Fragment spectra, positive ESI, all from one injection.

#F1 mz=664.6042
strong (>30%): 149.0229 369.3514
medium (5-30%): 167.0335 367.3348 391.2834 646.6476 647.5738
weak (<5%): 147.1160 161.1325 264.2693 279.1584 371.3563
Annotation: Level 3: CE 18:3 | C45H74O2 | [M+NH4]+. Retention time: 9.3 min.
Peaks:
647.5738 = C45H75O2+
369.3514 = C27H45+
367.3348 = C27H43+

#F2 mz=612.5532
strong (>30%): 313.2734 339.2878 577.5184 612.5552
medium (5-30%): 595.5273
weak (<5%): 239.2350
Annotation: Head-group and chain ions give diacylglycerol: DG 16:0_18:1, C37H70O5, [M+NH4]+. Retention time: 8.0 min.
Peaks:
612.5552 = C37H74NO5+ (precursor)
595.5273 = C37H71O5+
577.5184 = C37H69O4+
339.2878 = C21H39O3+
313.2734 = C19H37O3+

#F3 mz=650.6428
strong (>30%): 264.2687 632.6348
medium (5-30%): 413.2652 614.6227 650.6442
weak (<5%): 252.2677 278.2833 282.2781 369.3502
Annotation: Fragments are those of a ceramide. Mass fits Cer 18:1;O2/24:0, C42H83NO3, as [M+H]+. Double-bond positions are not determined. Retention time: 8.9 min.
Peaks:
650.6442 = C42H84NO3+ (precursor)
632.6348 = C42H82NO2+
614.6227 = C42H80NO+
282.2781 = C18H36NO+
278.2833 = C19H36N+
264.2687 = C18H34N+

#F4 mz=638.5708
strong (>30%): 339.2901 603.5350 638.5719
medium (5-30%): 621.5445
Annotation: Fragments are those of a diacylglycerol. Mass fits DG 18:1_18:1, C39H72O5, as [M+NH4]+. Retention time: 8.1 min.
Peaks:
638.5719 = C39H76NO5+ (precursor)
621.5445 = C39H73O5+
603.5350 = C39H71O4+
339.2901 = C21H39O3+

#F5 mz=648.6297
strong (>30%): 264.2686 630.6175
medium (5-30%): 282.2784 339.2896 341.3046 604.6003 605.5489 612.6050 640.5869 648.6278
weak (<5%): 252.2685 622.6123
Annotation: Cer 18:1;O2/24:1, C42H81NO3, [M+H]+; ceramide by its class-specific fragments. Double-bond positions are not determined. Retention time: 8.5 min.
Peaks:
648.6278 = C42H82NO3+ (precursor)
630.6175 = C42H80NO2+
612.6050 = C42H78NO+
604.6003 = C40H78NO2+
341.3046 = C21H41O3+
339.2896 = C21H39O3+
282.2784 = C18H36NO+
264.2686 = C18H34N+

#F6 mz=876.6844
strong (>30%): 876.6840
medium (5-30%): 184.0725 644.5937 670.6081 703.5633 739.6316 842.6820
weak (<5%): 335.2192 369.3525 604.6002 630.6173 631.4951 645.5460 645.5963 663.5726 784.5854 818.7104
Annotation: Level 3: PC O-44:6 | C52H94NO7P | [M+H]+. Retention time: 8.5 min.
Peaks:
876.6840 = C52H95NO7P+ (precursor)
703.5633 = C40H80O7P+
630.6173 = C42H80NO2+
604.6002 = C40H78NO2+
184.0725 = C5H15NO4P+

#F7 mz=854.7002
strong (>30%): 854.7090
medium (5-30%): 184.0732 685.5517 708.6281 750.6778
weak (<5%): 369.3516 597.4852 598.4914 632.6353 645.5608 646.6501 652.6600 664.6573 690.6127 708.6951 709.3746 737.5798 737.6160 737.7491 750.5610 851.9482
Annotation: [M+H]+ of PC O-42:3, C50H96NO7P (rule-based lipid annotation). Retention time: 9.1 min.
Peaks:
854.7090 = C50H97NO7P+ (precursor)
750.6778 = C50H88NO3+
685.5517 = C40H78O6P+
652.6600 = C42H86NO3+
646.6501 = C43H84NO2+
632.6353 = C42H82NO2+
369.3516 = C27H45+
184.0732 = C5H15NO4P+

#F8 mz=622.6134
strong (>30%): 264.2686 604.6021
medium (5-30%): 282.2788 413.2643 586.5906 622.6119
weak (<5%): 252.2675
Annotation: Head-group and chain ions give ceramide: Cer 18:1;O2/22:0, C40H79NO3, [M+H]+. Double-bond positions are not determined. Retention time: 8.5 min.
Peaks:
622.6119 = C40H80NO3+ (precursor)
604.6021 = C40H78NO2+
586.5906 = C40H76NO+
282.2788 = C18H36NO+
264.2686 = C18H34N+

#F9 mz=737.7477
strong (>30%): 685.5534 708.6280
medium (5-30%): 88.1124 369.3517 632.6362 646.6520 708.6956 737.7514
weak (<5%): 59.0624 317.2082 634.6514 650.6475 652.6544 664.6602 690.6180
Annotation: Not annotated. Retention time: 9.1 min.

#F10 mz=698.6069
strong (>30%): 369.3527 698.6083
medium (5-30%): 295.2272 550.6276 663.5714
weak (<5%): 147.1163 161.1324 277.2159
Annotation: Composition C45H80NO4+; not identified further. Class: Steroids and steroid derivatives. Retention time: 8.6 min.
Peaks:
698.6083 = C45H80NO4+ (precursor)
663.5714 = C45H75O3+
369.3527 = C27H45+
295.2272 = C18H31O3+

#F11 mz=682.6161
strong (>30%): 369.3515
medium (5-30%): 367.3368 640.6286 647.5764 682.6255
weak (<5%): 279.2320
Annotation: Lipid CE 18:2;O (C45H76O3, [M+NH4]+); chains and positions are not fixed. Retention time: 9.3 min.
Peaks:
647.5764 = C45H75O2+
369.3515 = C27H45+
367.3368 = C27H43+

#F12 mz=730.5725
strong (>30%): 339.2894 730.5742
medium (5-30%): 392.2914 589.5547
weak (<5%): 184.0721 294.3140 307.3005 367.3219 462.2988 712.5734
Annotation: Composition C41H81NO7P+; not identified further. Class: Glycerophospholipids. Retention time: 7.8 min.
Peaks:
730.5742 = C41H81NO7P+ (precursor)
589.5547 = C39H73O3+
462.2988 = C23H45NO6P+
392.2914 = C20H43NO4P+
339.2894 = C21H39O3+
307.3005 = C21H39O+

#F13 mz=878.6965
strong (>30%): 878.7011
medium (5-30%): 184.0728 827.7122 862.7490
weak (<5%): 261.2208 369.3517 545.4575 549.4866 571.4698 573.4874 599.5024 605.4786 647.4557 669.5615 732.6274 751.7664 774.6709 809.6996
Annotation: Lipid: PC O-44:5 (C52H96NO7P, [M+H]+). Retention time: 9.0 min.
Peaks:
878.7011 = C52H97NO7P+ (precursor)
774.6709 = C45H93NO6P+
599.5024 = C39H67O4+
573.4874 = C37H65O4+
571.4698 = C37H63O4+
549.4866 = C35H65O4+
545.4575 = C35H61O4+
369.3517 = C27H45+
261.2208 = C18H29O+
184.0728 = C5H15NO4P+

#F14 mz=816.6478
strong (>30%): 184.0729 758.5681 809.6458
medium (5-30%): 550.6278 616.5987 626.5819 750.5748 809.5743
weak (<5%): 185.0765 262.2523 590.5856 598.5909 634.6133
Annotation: PC 38:1, C46H90NO8P, [M+H]+; phosphatidylcholine by its class-specific fragments. Retention time: 8.4 min.
Peaks:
758.5681 = C42H81NO8P+
634.6133 = C41H80NO3+
550.6278 = C38H80N+
184.0729 = C5H15NO4P+

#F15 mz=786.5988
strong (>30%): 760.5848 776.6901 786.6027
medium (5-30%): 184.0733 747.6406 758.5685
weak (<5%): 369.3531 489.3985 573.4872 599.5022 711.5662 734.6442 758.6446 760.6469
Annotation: Level 3: PC 36:2 | C44H84NO8P | [M+H]+. Only the total of carbons and double bonds is known. Retention time: 9.2 min.
Peaks:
786.6027 = C44H85NO8P+ (precursor)
760.5848 = C42H83NO8P+
758.5685 = C42H81NO8P+
711.5662 = C42H80O6P+
369.3531 = C27H45+
184.0733 = C5H15NO4P+

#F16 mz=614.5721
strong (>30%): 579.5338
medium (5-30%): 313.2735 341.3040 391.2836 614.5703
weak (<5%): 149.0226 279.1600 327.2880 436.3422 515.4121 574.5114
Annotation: [M+NH4]+ of DG 16:0_18:0, C37H72O5 (rule-based lipid annotation). The spectrum gives chain length, not branching or attachment site. Retention time: 8.4 min.
Peaks:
614.5703 = C37H76NO5+ (precursor)
579.5338 = C37H71O4+
341.3040 = C21H41O3+
327.2880 = C20H39O3+
313.2735 = C19H37O3+

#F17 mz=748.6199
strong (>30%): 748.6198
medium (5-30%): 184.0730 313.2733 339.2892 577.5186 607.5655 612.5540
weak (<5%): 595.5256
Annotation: Lipid: PC O-34:0 (C42H86NO7P, [M+H]+). Sum composition; the individual chains are not resolved. Retention time: 8.0 min.
Peaks:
748.6198 = C42H87NO7P+ (precursor)
607.5655 = C39H75O4+
339.2892 = C21H39O3+
313.2733 = C19H37O3+
184.0730 = C5H15NO4P+

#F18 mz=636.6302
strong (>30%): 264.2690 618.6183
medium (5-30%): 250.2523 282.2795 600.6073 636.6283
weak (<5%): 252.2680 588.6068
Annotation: Level 3: Cer 41:1;O2 | C41H81NO3 | [M+H]+. Sum composition; the individual chains are not resolved. Retention time: 8.8 min.
Peaks:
636.6283 = C41H82NO3+ (precursor)
618.6183 = C41H80NO2+
600.6073 = C41H78NO+
282.2795 = C18H36NO+
264.2690 = C18H34N+
250.2523 = C17H32N+

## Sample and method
Organism or sample type: Homo sapiens
Study design: Human plasma lipidomics after dietary interventions: a saturated versus monounsaturated fat diet for 4 weeks, or overfeeding for 2 weeks. Runs are mostly individual plasma samples plus reference pooled samples.
Material: plasma
Project: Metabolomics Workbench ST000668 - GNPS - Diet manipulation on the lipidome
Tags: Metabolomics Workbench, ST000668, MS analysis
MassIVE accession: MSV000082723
